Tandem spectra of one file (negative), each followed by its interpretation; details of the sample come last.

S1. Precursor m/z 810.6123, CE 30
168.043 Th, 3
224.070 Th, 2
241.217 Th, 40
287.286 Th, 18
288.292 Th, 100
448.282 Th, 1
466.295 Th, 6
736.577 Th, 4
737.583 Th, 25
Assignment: Not annotated. tR 707 s.

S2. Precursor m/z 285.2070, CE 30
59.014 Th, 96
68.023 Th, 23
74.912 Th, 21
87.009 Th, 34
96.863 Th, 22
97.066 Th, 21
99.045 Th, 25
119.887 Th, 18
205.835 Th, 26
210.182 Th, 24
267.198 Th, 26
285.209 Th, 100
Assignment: The ion is C16H29O4-. Estimated probability 0.99. tR 708 s.
Fragment ions: 285.209 C16H29O4- (precursor); 99.045 C5H7O2-; 97.066 C6H9O-; 87.009 C3H3O3-; 59.014 C2H3O2-

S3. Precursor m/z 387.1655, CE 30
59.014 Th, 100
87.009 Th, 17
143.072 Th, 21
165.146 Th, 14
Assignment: The ion is C18H27O9-. Estimated probability 0.99. tR 708 s.
Fragment ions: 143.072 C7H11O3-; 87.009 C3H3O3-; 59.014 C2H3O2-

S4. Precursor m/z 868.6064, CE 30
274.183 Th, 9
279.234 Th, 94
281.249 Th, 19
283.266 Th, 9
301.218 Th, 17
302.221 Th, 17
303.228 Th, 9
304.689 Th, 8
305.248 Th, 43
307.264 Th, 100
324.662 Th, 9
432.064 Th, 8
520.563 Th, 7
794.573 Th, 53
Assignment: Level 3: PC 18:2_20:2 | C46H84NO8P | [M+CH3COO]-. tR 708 s.
Fragment ions: 794.573 C45H81NO8P-; 307.264 C20H35O2-; 305.248 C20H33O2-; 301.218 C20H29O2-; 281.249 C18H33O2-; 279.234 C18H31O2-

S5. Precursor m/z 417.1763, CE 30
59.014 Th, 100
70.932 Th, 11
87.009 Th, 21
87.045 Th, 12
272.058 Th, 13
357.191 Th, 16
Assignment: The ion is C19H29O10-. Estimated probability 0.93. tR 708 s.
Fragment ions: 87.045 C4H7O2-; 87.009 C3H3O3-; 59.014 C2H3O2-

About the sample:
Organism or sample type: Caenorhabditis elegans
MS platform: Thermo Orbitrap ID-X Tribrid
Study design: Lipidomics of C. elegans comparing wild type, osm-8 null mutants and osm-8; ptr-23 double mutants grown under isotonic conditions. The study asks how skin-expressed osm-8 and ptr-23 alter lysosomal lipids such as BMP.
Sample: genotype: osm-8(dr170) mutant; method: negative mode lipidomics, C18; material: whole worms (day 1 adults); medium: NGM plates with OP50, 51 mM NaCl; time: day 1 adult
Title: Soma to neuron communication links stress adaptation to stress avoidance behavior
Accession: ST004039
